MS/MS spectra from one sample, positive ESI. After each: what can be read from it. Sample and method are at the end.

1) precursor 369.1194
strong (>30%): 177.0546 [C10H9O3+] 145.0277 [C9H5O2+]
medium (5-30%): 117.0321 146.0314 149.0587 [C9H9O2+] 178.0581
Identity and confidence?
[M+H]+ of C17H20O9: 3-O-Feruloylquinic acid, COc1cc(C=CC(=O)OC2CC(O)(C(=O)O)CC(O)C2O)ccc1O, or an isomer much like it. Class: Organooxygen compounds. Estimated probability 0.96. Elutes at 2.3 min.
Candidates for C17H20O9 [M+H]+, with the chance of each: 3-O-Feruloylquinic acid, COc1cc(C=CC(=O)OC2CC(O)(C(=O)O)CC(O)C2O)ccc1O, p=0.34; COc1ccc(C=CC(=O)OC2CC(O)(C(=O)O)CC(O)C2O)cc1O, p=0.08; 4-Feruloylquinic acid, COc1cc(C=CC(=O)OC2C(O)CC(O)(C(=O)O)CC2O)ccc1O, p=0.04; something else, p=0.54

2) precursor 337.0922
strong (>30%): 163.0384 [C9H7O3+]
medium (5-30%): 135.0450 145.0291 111.0433 [C6H7O2+] 181.0477 164.0440
What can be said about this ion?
Ion formula probably C16H17O8+. Another ion of the same compound would help confirm this. Estimated probability 0.79. Elutes at 2.7 min.

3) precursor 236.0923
strong (>30%): 148.0391 [C8H6NO2+ (loss of C4H8O2)] 190.0862 [C11H12NO2+ (loss of CH2O2)] 162.0905 [C10H12NO+ (loss of C2H2O3)] 147.0671 [C9H9NO+•] 149.0462 [C8H7NO2+•]
medium (5-30%): 120.0443 [C7H6NO+] 148.0759 [C9H10NO+ (loss of C3H4O3)] 133.0534 122.0588 [C7H8NO+] 172.0787 121.0513 154.0634 146.0589 [C9H8NO+ (loss of C3H6O3)] 132.0421
Best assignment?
Ion C12H14NO4+, likely [M+H]+ of C12H13NO4; structure open. Estimated probability 0.98. Elutes at 3.3 min.

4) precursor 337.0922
strong (>30%): 163.0387 [C9H7O3+]
medium (5-30%): 135.0437 [C8H7O2+] 145.0279 [C9H5O2+] 164.0422 117.0328 [C8H5O+]
Annotation?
Ion C16H17O8+, likely [M+H]+ of C16H16O8; structure open. Estimated probability 0.81. Elutes at 3.4 min.
Candidates for C16H16O8 [M+H]+, with the chance of each: Dactylifric acid, O=C(C=Cc1ccc(O)c(O)c1)OC1C=C(C(=O)O)CC(O)C1O, p=0.14; 3-Caffeoylquinic acid lactone, O=C(C=Cc1ccc(O)c(O)c1)OC1CC2(O)CC(OC2=O)C1O, p=0.09; 4-o-caffeoylshikimic acid, O=C(C=Cc1ccc(O)c(O)c1)OC1C(O)C=C(C(=O)O)CC1O, p=0.07; O=C(C=Cc1ccc(O)c(O)c1)OC12CC(O)C(O)C(C1)OC2=O, p=0.05; something else, p=0.65

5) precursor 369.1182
strong (>30%): 177.0545 [C10H9O3+] 145.0280 [C9H5O2+]
medium (5-30%): 163.0384 [C9H7O3+] 117.0327 [C8H5O+] 149.0602 [C9H9O2+] 178.0572
weak (<5%): 135.0429 [C8H7O2+] 146.0314
Best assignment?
[M+H]+ of C17H20O9: 3-O-Feruloylquinic acid, COc1cc(C=CC(=O)OC2CC(O)(C(=O)O)CC(O)C2O)ccc1O, or an isomer much like it. Class: Organooxygen compounds. Estimated probability 0.97. Elutes at 3.4 min.
Candidates for C17H20O9 [M+H]+, with the chance of each: 3-O-Feruloylquinic acid, COc1cc(C=CC(=O)OC2CC(O)(C(=O)O)CC(O)C2O)ccc1O, p=0.36; COc1ccc(C=CC(=O)OC2CC(O)(C(=O)O)CC(O)C2O)cc1O, p=0.08; 4-Feruloylquinic acid, COc1cc(C=CC(=O)OC2C(O)CC(O)(C(=O)O)CC2O)ccc1O, p=0.04; something else, p=0.52

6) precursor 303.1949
strong (>30%): 211.1482 [C16H19+ (loss of C3H8O3)] 131.0850 [C10H11+] 119.0852 [C9H11+] 285.1851 [C19H25O2+ (loss of H2O)] 105.0695 [C8H9+] 155.0853 [C12H11+] 239.1800 [C18H23+ (loss of CH2O2 + H2O)] 183.1163 [C14H15+] 169.1010 [C13H13+] 157.1015 [C12H13+]
medium (5-30%): 143.0847 [C11H11+] 145.0997 159.1176 98.9752
Identity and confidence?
Composition C19H27O3+; not identified further. Estimated probability 1.00. Elutes at 3.7 min.

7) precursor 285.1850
strong (>30%): 239.1790 [C18H23+ (loss of CH2O2)] 183.1167 [C14H15+] 131.0852 [C10H11+] 197.1318 [C15H17+ (loss of C4H8O2)] 145.1009 [C11H13+] 211.1483 [C16H19+ (loss of C3H6O2)] 229.1214 [C15H17O2+ (loss of C4H8)] 169.1012 [C13H13+] 285.1846 [precursor] 155.0847 [C12H11+] 105.0693 [C8H9+] 157.1006 [C12H13+] 143.0853 [C11H11+] 159.1167 [C12H15+]
Best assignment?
Composition C19H25O2+; not identified further. Estimated probability 0.99. Elutes at 3.7 min.

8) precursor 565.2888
strong (>30%): 110.0709 [C5H8N3+] 159.0914 [C10H11N2+] 565.2891 [precursor] 155.0920 [C6H11N4O+]
medium (5-30%): 520.2662 [C27H34N7O4+ (loss of CH3NO)] 160.0939 296.1495 548.2637 111.0729 197.1284 [C10H17N2O2+] 324.1457 341.1711 [C17H21N6O2+] 521.2711 187.0881
Best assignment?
Ion C28H37N8O5+, likely [M+H]+ of C28H36N8O5; structure open. Class: Polypeptides. Estimated probability 1.00. Elutes at 3.8 min.
Candidates for C28H36N8O5 [M+H]+, with the chance of each: CC(C)CC(NC(=O)C1CCC(=O)N1)C(=O)NC(Cc1c[nH]c2ccccc12)C(=O)NC(Cc1cnc[nH]1)C(N)=O (in silico), p=0.12; CCC(C)C(NC(=O)C1CCC(=O)N1)C(=O)NC(Cc1c[nH]c2ccccc12)C(=O)NC(Cc1cnc[nH]1)C(N)=O (in silico), p=0.06; something else, p=0.82

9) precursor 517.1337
strong (>30%): 163.0380 [C9H7O3+]
medium (5-30%): 145.0281 [C9H5O2+] 164.0400 135.0436 [C8H7O2+] 117.0325 [C8H5O+] 120.0843
What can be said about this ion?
[M+H]+ of C25H24O12: Isochlorogenic acid A, O=C(C=Cc1ccc(O)c(O)c1)OC1CC(O)(C(=O)O)CC(OC(=O)C=Cc2ccc(O)c(O)c2)C1O, or an isomer much like it. Estimated probability 0.91. Elutes at 3.9 min.
Candidates for C25H24O12 [M+H]+, with the chance of each: Isochlorogenic acid A, O=C(C=Cc1ccc(O)c(O)c1)OC1CC(O)(C(=O)O)CC(OC(=O)C=Cc2ccc(O)c(O)c2)C1O, p=0.37; Cynarin, O=C(C=Cc1ccc(O)c(O)c1)OC1CC(OC(=O)C=Cc2ccc(O)c(O)c2)(C(=O)O)CC(O)C1O, p=0.10; O=C(C=Cc1ccc(O)c(O)c1)OC1CC(OC(=O)C=Cc2ccc(O)c(O)c2)C(O)C(O)(C(=O)O)C1, p=0.08; 3,4-di-O-caffeoylquinic acid, O=C(C=Cc1ccc(O)c(O)c1)OC1CC(O)(C(=O)O)CC(O)C1OC(=O)C=Cc1ccc(O)c(O)c1, p=0.07; O=C(C=Cc1ccc(O)c(O)c1)OC1CC(O)(C(=O)O)CC(O)C1OC(=O)C=Cc1cccc(O)c1O, p=0.05; something else, p=0.33

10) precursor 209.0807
strong (>30%): 163.0748 [C10H11O2+ (loss of CH2O2)] 148.0512 [C9H8O2+•] 191.0701 [C11H11O3+ (loss of H2O)] 119.0484 [C8H7O+ (loss of C3H6O3)] 133.0273 [C8H5O2+ (loss of C3H8O2)] 132.0566 [C9H8O+•]
medium (5-30%): 147.0459 120.0567 [C8H8O+•] 160.0521 [C10H8O2+•] 118.0413 [C8H6O+•] 176.0484 91.0567 133.0621 105.0331 [C7H5O+]
Annotation?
C11H12O4, seen as [M+H]+. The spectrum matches 3,4-Dimethoxycinnamic acid, COc1ccc(C=CC(=O)O)cc1OC (MSI level 2). Elutes at 4.3 min.

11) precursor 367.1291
strong (>30%): 163.0382 [C9H7O3+ caffeoyl acylium]
medium (5-30%): 135.0430 [C8H7O2+ (piece *C=Cc1ccc(O)c(O)c1)] 188.0696 [C11H10NO2+ (piece *C(Cc1c[nH]c2ccccc12)C(=O)O)] 145.0282 [C9H5O2+] 117.0325 [C8H5O+] 164.0417 146.0596 [C9H8NO+]
Annotation?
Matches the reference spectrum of N-Caffeoyltryptophan. Formula C20H18N2O5, ion [M+H]+, structure O=C(C=Cc1ccc(O)c(O)c1)NC(Cc1c[nH]c2ccccc12)C(=O)O. Elutes at 4.4 min.

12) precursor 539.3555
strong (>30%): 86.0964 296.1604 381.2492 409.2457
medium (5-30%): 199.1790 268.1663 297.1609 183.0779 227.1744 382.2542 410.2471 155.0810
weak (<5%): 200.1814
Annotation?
Unknown. Elutes at 4.5 min.

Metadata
Sample origin: Coffea arabica
Acquired on: maXis
Preparation in this study: Solid coffee extracted in ethanol-water 19:1, brewed coffee in ethanol-water 9:1 (FoodOmics protocol); sulfadimethoxine internal standard; C18 reverse-phase UHPLC, Bruker maXis Impact HD, ESI positive, MS/MS.
Run details: method: C18 reverse phase UHPLC, maXis Impact HD, ESI positive; material: solid coffee (ground or whole beans); coffee form: ground; extract: ethanol-water (19:1); latitude and longitude as deposited: 32.87 N, 117.23 W
Project: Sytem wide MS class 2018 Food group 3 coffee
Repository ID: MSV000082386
